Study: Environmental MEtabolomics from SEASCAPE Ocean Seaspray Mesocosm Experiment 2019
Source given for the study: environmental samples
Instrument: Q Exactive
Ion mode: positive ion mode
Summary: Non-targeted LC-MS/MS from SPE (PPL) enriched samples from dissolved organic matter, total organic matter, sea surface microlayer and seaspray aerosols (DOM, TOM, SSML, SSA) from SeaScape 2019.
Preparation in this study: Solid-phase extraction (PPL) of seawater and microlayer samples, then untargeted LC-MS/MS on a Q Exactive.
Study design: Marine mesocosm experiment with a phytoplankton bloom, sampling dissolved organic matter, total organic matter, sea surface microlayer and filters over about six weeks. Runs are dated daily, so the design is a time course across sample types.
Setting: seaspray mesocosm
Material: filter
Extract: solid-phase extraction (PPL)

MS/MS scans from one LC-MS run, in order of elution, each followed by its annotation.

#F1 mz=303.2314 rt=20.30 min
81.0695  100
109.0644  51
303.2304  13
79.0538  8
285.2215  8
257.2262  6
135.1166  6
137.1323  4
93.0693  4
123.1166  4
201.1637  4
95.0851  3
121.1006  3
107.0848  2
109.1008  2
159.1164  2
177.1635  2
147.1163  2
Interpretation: The ion is C20H31O2+. Confidence 0.99.
Annotated peaks: m/z 303.2304 precursor; m/z 285.2215 C20H29O+ loss of H2O; m/z 257.2262 C19H29+ loss of CH2O2; m/z 137.1323 C10H17+; m/z 135.1166 C10H15+; m/z 109.0644 C7H9O+; m/z 81.0695 C6H9+; m/z 79.0538 C6H7+

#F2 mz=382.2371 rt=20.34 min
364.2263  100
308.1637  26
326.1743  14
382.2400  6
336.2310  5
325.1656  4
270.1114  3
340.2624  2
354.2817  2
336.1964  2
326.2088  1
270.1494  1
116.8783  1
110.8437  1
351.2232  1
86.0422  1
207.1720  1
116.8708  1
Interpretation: Likely formula C24H31NO3 ([M+H]+, ion C24H32NO3+). Confidence 0.98.
Annotated peaks: m/z 382.2400 precursor; m/z 364.2263 C24H30NO2+ loss of H2O; m/z 336.2310 C23H30NO+ loss of CH2O2; m/z 326.1743 C20H24NO3+ loss of C4H8; m/z 308.1637 C20H22NO2+ loss of C4H10O
Ranked candidates for C24H31NO3 [M+H]+: 0.25 CC(C)=CC1CC(C)C2CCC(C)c3c2c1c(C)c1nc(CCC(=O)O)oc31; 0.75 none of these

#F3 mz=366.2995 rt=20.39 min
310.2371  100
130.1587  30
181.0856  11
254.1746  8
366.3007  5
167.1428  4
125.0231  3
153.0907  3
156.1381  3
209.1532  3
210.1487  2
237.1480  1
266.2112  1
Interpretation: Likely formula C22H39NO3 ([M+H]+, ion C22H40NO3+). Confidence 0.89.
Annotated peaks: m/z 366.3007 precursor; m/z 310.2371 C18H32NO3+ loss of C4H8; m/z 254.1746 C14H24NO3+; m/z 181.0856 C10H13O3+; m/z 167.1428 C11H19O+; m/z 130.1587 C8H20N+

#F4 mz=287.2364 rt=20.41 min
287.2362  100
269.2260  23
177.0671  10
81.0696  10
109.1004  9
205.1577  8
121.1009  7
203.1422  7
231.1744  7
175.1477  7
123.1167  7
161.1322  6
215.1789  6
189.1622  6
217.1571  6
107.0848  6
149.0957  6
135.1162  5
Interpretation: The ion is C20H31O+. Confidence 1.00.
Annotated peaks: m/z 287.2362 precursor; m/z 269.2260 C20H29+ loss of H2O; m/z 231.1744 C16H23O+ loss of C4H8; m/z 215.1789 C16H23+ loss of C4H8O; m/z 205.1577 C14H21O+ loss of C6H10; m/z 203.1422 C14H19O+ loss of C6H12; m/z 175.1477 C13H19+; m/z 161.1322 C12H17+; m/z 149.0957 C10H13O+; m/z 135.1162 C10H15+; m/z 123.1167 C9H15+; m/z 121.1009 C9H13+; m/z 109.1004 C8H13+; m/z 107.0848 C8H11+; m/z 81.0696 C6H9+
Ranked candidates for C20H32O2 [M+H-H2O]+: 0.15 13-Epi-2-oxo-kolavelool, C=CC(C)(O)CCC1(C)C(C)CCC2(C)C(C)=CC(=O)CC21; 0.04 C=CC(C)(O)CCC1(C)C(C)C(=O)C=C2C1CCCC2(C)C; 0.81 none of these

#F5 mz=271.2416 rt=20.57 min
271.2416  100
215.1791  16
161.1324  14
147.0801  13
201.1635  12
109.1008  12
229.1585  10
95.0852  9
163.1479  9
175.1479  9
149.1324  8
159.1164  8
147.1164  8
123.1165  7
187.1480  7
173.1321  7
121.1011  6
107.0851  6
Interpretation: The ion is C20H31+. Confidence 1.00.
Annotated peaks: m/z 271.2416 precursor; m/z 215.1791 C16H23+ loss of C4H8; m/z 201.1635 C15H21+ loss of C5H10; m/z 187.1480 C14H19+ loss of C6H12; m/z 175.1479 C13H19+ loss of C7H12; m/z 173.1321 C13H17+ loss of C7H14; m/z 163.1479 C12H19+; m/z 161.1324 C12H17+; m/z 159.1164 C12H15+; m/z 149.1324 C11H17+; m/z 147.1164 C11H15+; m/z 123.1165 C9H15+; m/z 121.1011 C9H13+; m/z 109.1008 C8H13+; m/z 107.0851 C8H11+; m/z 95.0852 C7H11+

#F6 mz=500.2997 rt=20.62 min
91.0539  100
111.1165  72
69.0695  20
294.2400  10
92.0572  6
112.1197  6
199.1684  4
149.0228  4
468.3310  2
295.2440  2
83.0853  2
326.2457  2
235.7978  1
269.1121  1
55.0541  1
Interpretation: Likely formula C29H38O6 ([M+NH4]+, ion C29H42NO6+). Confidence 0.94.
Annotated peaks: m/z 199.1684 C12H23O2+; m/z 149.0228 C8H5O3+; m/z 111.1165 C8H15+; m/z 91.0539 C7H7+; m/z 69.0695 C5H9+

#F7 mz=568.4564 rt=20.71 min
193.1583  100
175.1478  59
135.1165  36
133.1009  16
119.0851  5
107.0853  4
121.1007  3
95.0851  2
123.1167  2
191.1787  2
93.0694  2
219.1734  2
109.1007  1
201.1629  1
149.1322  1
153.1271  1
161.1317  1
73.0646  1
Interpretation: The ion is C33H62NO6+. Confidence 0.98.
Annotated peaks: m/z 193.1583 C13H21O+; m/z 175.1478 C13H19+; m/z 135.1165 C10H15+; m/z 133.1009 C10H13+; m/z 119.0851 C9H11+

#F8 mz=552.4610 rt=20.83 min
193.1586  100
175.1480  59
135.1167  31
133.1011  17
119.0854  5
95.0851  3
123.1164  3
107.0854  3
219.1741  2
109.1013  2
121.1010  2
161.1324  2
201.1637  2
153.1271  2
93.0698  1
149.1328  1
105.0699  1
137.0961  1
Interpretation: Best ion formula, uncertain: C33H62NO5+. Confidence 0.77.
Annotated peaks: m/z 193.1586 C13H21O+; m/z 175.1480 C13H19+; m/z 135.1167 C10H15+; m/z 133.1011 C10H13+; m/z 119.0854 C9H11+

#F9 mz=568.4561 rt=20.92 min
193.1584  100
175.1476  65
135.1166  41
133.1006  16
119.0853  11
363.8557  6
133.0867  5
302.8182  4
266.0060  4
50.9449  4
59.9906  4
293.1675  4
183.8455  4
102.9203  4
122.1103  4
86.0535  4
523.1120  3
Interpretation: Likely formula C33H58O6 ([M+NH4]+, ion C33H62NO6+). Confidence 0.95.
Annotated peaks: m/z 193.1584 C13H21O+; m/z 175.1476 C13H19+; m/z 135.1166 C10H15+; m/z 133.1006 C10H13+; m/z 119.0853 C9H11+

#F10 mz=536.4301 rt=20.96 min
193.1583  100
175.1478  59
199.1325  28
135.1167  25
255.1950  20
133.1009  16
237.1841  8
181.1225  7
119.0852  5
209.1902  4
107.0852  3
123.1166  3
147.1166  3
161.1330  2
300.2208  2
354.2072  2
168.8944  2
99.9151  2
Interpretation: Best ion formula, uncertain: C32H58NO5+. Confidence 0.80.
Annotated peaks: m/z 255.1950 C15H27O3+; m/z 237.1841 C15H25O2+; m/z 199.1325 C11H19O3+; m/z 193.1583 C13H21O+; m/z 181.1225 C11H17O2+; m/z 175.1478 C13H19+; m/z 135.1167 C10H15+; m/z 133.1009 C10H13+; m/z 119.0852 C9H11+

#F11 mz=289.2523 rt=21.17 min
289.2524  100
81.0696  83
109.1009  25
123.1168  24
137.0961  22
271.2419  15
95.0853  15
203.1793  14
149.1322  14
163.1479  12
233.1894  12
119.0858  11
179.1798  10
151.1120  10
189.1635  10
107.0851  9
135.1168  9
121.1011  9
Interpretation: The ion is C20H33O+. Confidence 1.00.
Annotated peaks: m/z 289.2524 precursor; m/z 271.2419 C20H31+ loss of H2O; m/z 233.1894 C16H25O+ loss of C4H8; m/z 203.1793 C15H23+ loss of C5H10O; m/z 189.1635 C14H21+; m/z 179.1798 C13H23+; m/z 163.1479 C12H19+; m/z 151.1120 C10H15O+; m/z 149.1322 C11H17+; m/z 137.0961 C9H13O+; m/z 135.1168 C10H15+; m/z 123.1168 C9H15+; m/z 121.1011 C9H13+; m/z 119.0858 C9H11+; m/z 109.1009 C8H13+; m/z 107.0851 C8H11+; m/z 95.0853 C7H11+; m/z 81.0696 C6H9+

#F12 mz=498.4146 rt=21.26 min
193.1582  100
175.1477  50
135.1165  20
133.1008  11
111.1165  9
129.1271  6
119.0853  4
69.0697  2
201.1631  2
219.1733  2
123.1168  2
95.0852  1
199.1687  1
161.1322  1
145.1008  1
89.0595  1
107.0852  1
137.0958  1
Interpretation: Best ion formula, uncertain: C29H56NO5+. Confidence 0.51.
Annotated peaks: m/z 193.1582 C13H21O+; m/z 175.1477 C13H19+; m/z 135.1165 C10H15+; m/z 133.1008 C10H13+; m/z 129.1271 C8H17O+; m/z 119.0853 C9H11+; m/z 111.1165 C8H15+

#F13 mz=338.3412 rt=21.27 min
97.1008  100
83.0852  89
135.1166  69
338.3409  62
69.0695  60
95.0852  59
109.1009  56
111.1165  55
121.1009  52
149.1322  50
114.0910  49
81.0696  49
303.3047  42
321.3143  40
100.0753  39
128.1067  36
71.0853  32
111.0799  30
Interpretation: [M+H]+ of FA 22:1 amide, C22H43NO; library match, given at the level the spectrum supports. The chain is known only by its carbons and double bonds.
Annotated peaks: m/z 338.3409 precursor; m/z 321.3143 C22H41O+ loss of NH3; m/z 303.3047 C22H39+ loss of H2O + NH3; m/z 149.1322 C11H17+; m/z 135.1166 C10H15+; m/z 128.1067 C7H14NO+; m/z 121.1009 C9H13+; m/z 114.0910 C6H12NO+; m/z 111.1165 C8H15+; m/z 111.0799 C7H11O+; m/z 109.1009 C8H13+; m/z 100.0753 C5H10NO+; m/z 97.1008 C7H13+; m/z 95.0852 C7H11+; m/z 83.0852 C6H11+; m/z 81.0696 C6H9+; m/z 71.0853 C5H11+; m/z 69.0695 C5H9+

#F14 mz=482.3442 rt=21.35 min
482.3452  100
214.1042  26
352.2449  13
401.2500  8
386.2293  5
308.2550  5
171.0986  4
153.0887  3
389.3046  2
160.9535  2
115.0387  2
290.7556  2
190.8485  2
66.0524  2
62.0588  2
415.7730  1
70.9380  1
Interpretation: No annotation.

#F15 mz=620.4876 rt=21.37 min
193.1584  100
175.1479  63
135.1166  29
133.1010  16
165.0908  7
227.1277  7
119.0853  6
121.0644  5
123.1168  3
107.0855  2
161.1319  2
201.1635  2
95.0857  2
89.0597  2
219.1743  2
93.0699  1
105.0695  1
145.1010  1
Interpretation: Best formula C37H62O6 as [M+NH4]+; not identified further.
Annotated peaks: m/z 227.1277 C12H19O4+; m/z 193.1584 C13H21O+; m/z 175.1479 C13H19+; m/z 165.0908 C10H13O2+; m/z 135.1166 C10H15+; m/z 133.1010 C10H13+; m/z 121.0644 C8H9O+; m/z 119.0853 C9H11+

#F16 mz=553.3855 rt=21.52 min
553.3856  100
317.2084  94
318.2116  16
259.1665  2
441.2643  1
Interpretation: The ion is C33H54NaO5+. Another ion of the same compound would help confirm this. Confidence 0.93.
Annotated peaks: m/z 553.3856 precursor; m/z 317.2084 C18H30NaO3+

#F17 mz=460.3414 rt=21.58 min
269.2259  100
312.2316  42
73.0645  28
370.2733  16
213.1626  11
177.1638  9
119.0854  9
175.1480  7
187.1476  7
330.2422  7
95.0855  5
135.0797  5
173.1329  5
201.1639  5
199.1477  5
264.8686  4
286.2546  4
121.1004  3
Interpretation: The ion is C28H46NO4+. Class: Prenol lipids. Confidence 0.98.
Annotated peaks: m/z 370.2733 C24H36NO2+ loss of C4H10O2; m/z 330.2422 C21H32NO2+; m/z 312.2316 C21H30NO+; m/z 269.2259 C20H29+; m/z 213.1626 C16H21+; m/z 201.1639 C15H21+; m/z 199.1477 C15H19+; m/z 187.1476 C14H19+; m/z 177.1638 C13H21+; m/z 175.1480 C13H19+; m/z 173.1329 C13H17+; m/z 135.0797 C9H11O+; m/z 119.0854 C9H11+; m/z 95.0855 C7H11+; m/z 73.0645 C4H9O+

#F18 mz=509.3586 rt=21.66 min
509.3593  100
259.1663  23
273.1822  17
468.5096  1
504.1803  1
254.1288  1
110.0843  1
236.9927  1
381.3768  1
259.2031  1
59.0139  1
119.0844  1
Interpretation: Unknown.

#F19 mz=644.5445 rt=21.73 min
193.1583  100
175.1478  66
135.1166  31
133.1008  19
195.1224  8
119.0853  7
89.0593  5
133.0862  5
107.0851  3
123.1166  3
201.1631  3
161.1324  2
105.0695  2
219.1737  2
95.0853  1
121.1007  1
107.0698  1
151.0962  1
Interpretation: Precursor ion composition C37H74NO7+; no structure assigned.
Annotated peaks: m/z 195.1224 C8H19O5+; m/z 193.1583 C13H21O+; m/z 175.1478 C13H19+; m/z 135.1166 C10H15+; m/z 133.1008 C10H13+; m/z 119.0853 C9H11+

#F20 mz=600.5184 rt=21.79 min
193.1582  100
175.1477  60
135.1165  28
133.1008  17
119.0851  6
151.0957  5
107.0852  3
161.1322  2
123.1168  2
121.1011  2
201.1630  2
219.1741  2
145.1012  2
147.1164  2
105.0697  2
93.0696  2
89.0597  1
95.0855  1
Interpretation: Best formula C35H66O6 as [M+NH4]+; not identified further.
Annotated peaks: m/z 193.1582 C13H21O+; m/z 175.1477 C13H19+; m/z 151.0957 C6H15O4+; m/z 135.1165 C10H15+; m/z 133.1008 C10H13+; m/z 119.0851 C9H11+

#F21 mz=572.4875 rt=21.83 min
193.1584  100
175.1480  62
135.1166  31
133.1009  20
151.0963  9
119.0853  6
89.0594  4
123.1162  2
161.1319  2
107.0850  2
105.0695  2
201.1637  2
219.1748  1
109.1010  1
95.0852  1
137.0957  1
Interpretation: Best ion formula, uncertain: C33H66NO6+. Another ion of the same compound would help confirm this. Confidence 0.83.
Annotated peaks: m/z 193.1584 C13H21O+; m/z 175.1480 C13H19+; m/z 151.0963 C6H15O4+; m/z 135.1166 C10H15+; m/z 133.1009 C10H13+; m/z 119.0853 C9H11+

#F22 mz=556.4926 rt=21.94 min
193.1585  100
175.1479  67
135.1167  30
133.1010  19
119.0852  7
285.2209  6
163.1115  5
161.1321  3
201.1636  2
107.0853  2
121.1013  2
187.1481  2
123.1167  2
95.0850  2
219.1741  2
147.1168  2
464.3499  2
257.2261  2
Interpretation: Formula C33H62O5 ([M+NH4]+), rings plus double bonds: 3. No structure assigned.
Annotated peaks: m/z 285.2209 C20H29O+; m/z 193.1585 C13H21O+; m/z 175.1479 C13H19+; m/z 163.1115 C11H15O+; m/z 135.1167 C10H15+; m/z 133.1010 C10H13+; m/z 119.0852 C9H11+

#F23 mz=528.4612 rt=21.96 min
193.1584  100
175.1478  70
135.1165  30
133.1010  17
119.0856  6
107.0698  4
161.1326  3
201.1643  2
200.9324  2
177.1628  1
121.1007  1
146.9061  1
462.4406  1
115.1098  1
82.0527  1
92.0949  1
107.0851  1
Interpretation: Best ion formula, uncertain: C31H62NO5+. Confidence 0.57.
Annotated peaks: m/z 193.1584 C13H21O+; m/z 175.1478 C13H19+; m/z 135.1165 C10H15+; m/z 133.1010 C10H13+; m/z 119.0856 C9H11+

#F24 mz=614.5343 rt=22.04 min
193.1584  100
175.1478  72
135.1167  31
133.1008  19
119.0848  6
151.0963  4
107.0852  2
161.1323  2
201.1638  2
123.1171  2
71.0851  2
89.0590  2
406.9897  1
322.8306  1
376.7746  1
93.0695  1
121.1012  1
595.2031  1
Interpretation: Best ion formula, uncertain: C36H72NO6+. Confidence 0.58.
Annotated peaks: m/z 193.1584 C13H21O+; m/z 175.1478 C13H19+; m/z 151.0963 C6H15O4+; m/z 135.1167 C10H15+; m/z 133.1008 C10H13+; m/z 119.0848 C9H11+

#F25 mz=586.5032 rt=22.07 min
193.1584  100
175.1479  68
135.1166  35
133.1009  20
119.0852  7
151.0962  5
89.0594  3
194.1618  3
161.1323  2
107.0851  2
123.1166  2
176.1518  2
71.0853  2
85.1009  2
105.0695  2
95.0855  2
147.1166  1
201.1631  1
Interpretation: Best ion formula, uncertain: C34H68NO6+. Confidence 0.51.
Annotated peaks: m/z 193.1584 C13H21O+; m/z 175.1479 C13H19+; m/z 151.0962 C6H15O4+; m/z 135.1166 C10H15+; m/z 133.1009 C10H13+; m/z 119.0852 C9H11+

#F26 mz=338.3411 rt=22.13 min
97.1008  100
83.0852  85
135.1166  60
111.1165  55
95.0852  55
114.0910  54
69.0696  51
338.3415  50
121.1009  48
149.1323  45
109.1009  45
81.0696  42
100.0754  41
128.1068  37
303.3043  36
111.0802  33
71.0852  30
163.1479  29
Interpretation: FA 22:1 amide, C22H43NO, [M+H]+ (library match).
Annotated peaks: m/z 338.3415 precursor; m/z 303.3043 C22H39+ loss of H2O + NH3; m/z 163.1479 C12H19+; m/z 149.1323 C11H17+; m/z 135.1166 C10H15+; m/z 128.1068 C7H14NO+; m/z 121.1009 C9H13+; m/z 114.0910 C6H12NO+; m/z 111.1165 C8H15+; m/z 111.0802 C7H11O+; m/z 109.1009 C8H13+; m/z 100.0754 C5H10NO+; m/z 97.1008 C7H13+; m/z 95.0852 C7H11+; m/z 83.0852 C6H11+; m/z 81.0696 C6H9+; m/z 71.0852 C5H11+; m/z 69.0696 C5H9+

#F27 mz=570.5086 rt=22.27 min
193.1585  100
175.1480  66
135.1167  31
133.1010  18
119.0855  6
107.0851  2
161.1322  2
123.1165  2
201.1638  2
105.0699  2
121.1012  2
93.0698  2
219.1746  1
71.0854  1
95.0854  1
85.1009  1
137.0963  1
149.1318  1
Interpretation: C34H68NO5+ fits the precursor and fragments; [M+NH4]+ of C34H64O5. Structure not assigned.
Annotated peaks: m/z 193.1585 C13H21O+; m/z 175.1480 C13H19+; m/z 135.1167 C10H15+; m/z 133.1010 C10H13+; m/z 119.0855 C9H11+

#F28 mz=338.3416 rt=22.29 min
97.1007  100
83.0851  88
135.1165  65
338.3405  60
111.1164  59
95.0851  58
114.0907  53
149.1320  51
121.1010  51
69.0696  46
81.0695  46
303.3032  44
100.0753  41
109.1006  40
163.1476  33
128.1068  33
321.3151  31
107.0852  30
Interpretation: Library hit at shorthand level: FA 22:1 amide | C22H43NO | [M+H]+. The chain is known only by its carbons and double bonds.
Annotated peaks: m/z 338.3405 precursor; m/z 321.3151 C22H41O+ loss of NH3; m/z 303.3032 C22H39+ loss of H2O + NH3; m/z 163.1476 C12H19+; m/z 149.1320 C11H17+; m/z 135.1165 C10H15+; m/z 128.1068 C7H14NO+; m/z 121.1010 C9H13+; m/z 114.0907 C6H12NO+; m/z 111.1164 C8H15+; m/z 109.1006 C8H13+; m/z 107.0852 C8H11+; m/z 100.0753 C5H10NO+; m/z 97.1007 C7H13+; m/z 95.0851 C7H11+; m/z 83.0851 C6H11+; m/z 81.0695 C6H9+; m/z 69.0696 C5H9+

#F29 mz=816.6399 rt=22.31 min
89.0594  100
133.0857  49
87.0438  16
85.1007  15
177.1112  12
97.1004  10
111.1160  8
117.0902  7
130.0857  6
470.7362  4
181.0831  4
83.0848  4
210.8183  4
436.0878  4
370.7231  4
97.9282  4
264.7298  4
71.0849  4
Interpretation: Likely formula C42H86O13 ([M+NH4]+, ion C42H90NO13+). Class: Organooxygen compounds. Confidence 0.93.
Annotated peaks: m/z 177.1112 C8H17O4+; m/z 133.0857 C6H13O3+; m/z 117.0902 C6H13O2+; m/z 111.1160 C8H15+; m/z 97.1004 C7H13+; m/z 89.0594 C4H9O2+; m/z 87.0438 C4H7O2+; m/z 85.1007 C6H13+
Ranked candidates for C42H86O13 [M+NH4]+: 0.49 CCCCCCCCCCCCCCCCCCOCCOCCOCCOCCOCCOCCOCCOCCOCCOCCOCCOCCO; 0.51 none of these
